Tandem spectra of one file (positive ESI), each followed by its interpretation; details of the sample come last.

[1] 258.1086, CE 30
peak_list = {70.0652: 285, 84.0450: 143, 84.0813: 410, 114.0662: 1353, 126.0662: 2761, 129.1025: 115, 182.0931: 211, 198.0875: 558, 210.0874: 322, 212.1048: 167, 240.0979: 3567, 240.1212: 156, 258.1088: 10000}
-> The ion is C10H16N3O5+. RT 82 s.
Fragment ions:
258.1088 precursor
240.0979 C10H14N3O4+
210.0874 C9H12N3O3+
198.0875 C8H12N3O3+
182.0931 C8H12N3O2+
126.0662 C5H8N3O+
114.0662 C4H8N3O+
84.0813 C5H10N+
84.0450 C4H6NO+
70.0652 C4H8N+

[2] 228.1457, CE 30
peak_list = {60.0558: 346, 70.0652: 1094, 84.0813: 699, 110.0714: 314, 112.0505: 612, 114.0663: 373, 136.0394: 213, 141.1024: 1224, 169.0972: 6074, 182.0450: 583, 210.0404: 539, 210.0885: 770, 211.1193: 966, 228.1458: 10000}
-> Ion C9H18N5O2+, likely [M+H]+ of C9H17N5O2; structure open. Likely class: Carboxylic acids and derivatives. RT 82 s.
Structure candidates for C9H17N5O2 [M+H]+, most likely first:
CC1NC(=O)C(CCCNC(=N)N)NC1=O (in silico), p=15%
CCN1C(=O)NC(=O)C1CCCN=C(N)N, p=3%
not listed, p=82%
Fragment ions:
228.1458 precursor
211.1193 C9H15N4O2+
169.0972 C8H13N2O2+
141.1024 C7H13N2O+
114.0663 C4H8N3O+
112.0505 C4H6N3O+
110.0714 C5H8N3+
84.0813 C5H10N+
70.0652 C4H8N+

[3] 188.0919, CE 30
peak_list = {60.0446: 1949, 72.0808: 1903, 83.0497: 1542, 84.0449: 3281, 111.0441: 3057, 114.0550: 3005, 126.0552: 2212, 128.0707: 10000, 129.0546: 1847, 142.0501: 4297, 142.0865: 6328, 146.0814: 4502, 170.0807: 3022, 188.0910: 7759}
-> The ion is C8H14NO4+. RT 78 s.
Fragment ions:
188.0910 precursor
170.0807 C8H12NO3+
146.0814 C6H12NO3+
142.0865 C7H12NO2+
142.0501 C6H8NO3+
129.0546 C6H9O3+
128.0707 C6H10NO2+
126.0552 C6H8NO2+
114.0550 C5H8NO2+
111.0441 C6H7O2+
84.0449 C4H6NO+
83.0497 C5H7O+
72.0808 C4H10N+
60.0446 C2H6NO+

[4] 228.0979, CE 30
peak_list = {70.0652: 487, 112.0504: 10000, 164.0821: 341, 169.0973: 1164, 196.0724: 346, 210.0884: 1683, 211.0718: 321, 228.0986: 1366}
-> The ion is C9H14N3O4+. RT 76 s.
Fragment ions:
228.0986 precursor
210.0884 C9H12N3O3+
169.0973 C8H13N2O2+
112.0504 C4H6N3O+
70.0652 C4H8N+

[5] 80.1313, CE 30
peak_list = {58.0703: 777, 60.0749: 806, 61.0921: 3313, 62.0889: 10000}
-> No annotation. RT 78 s.

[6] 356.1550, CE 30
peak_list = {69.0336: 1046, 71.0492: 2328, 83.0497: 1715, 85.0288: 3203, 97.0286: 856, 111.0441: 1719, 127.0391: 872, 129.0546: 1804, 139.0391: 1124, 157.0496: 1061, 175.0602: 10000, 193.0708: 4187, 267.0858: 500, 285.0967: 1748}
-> Ion C13H26NO10+, likely [M+NH4]+ of C13H22O10; structure open. RT 76 s.
Fragment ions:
285.0967 C13H17O7+
267.0858 C13H15O6+
193.0708 C7H13O6+
175.0602 C7H11O5+
157.0496 C7H9O4+
139.0391 C7H7O3+
129.0546 C6H9O3+
127.0391 C6H7O3+
111.0441 C6H7O2+
97.0286 C5H5O2+
85.0288 C4H5O2+
83.0497 C5H7O+
71.0492 C4H7O+
69.0336 C4H5O+

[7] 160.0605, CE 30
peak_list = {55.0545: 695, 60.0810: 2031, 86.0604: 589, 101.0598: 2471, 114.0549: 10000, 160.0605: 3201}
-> Ion C6H10NO4+, likely [M+H]+ of C6H9NO4; structure open. RT 76 s.
Fragment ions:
160.0605 precursor
114.0549 C5H8NO2+
101.0598 C5H9O2+
86.0604 C4H8NO+
60.0810 C3H10N+
55.0545 C4H7+

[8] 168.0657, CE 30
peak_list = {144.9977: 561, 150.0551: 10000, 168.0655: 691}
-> The ion is C8H10NO3+. RT 79 s.
Fragment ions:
168.0655 precursor
150.0551 C8H8NO2+

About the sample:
Mass spectrometer: Thermo Q Exactive Orbitrap
Study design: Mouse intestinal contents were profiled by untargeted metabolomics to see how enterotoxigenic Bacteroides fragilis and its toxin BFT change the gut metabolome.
Run type: pooled QC
This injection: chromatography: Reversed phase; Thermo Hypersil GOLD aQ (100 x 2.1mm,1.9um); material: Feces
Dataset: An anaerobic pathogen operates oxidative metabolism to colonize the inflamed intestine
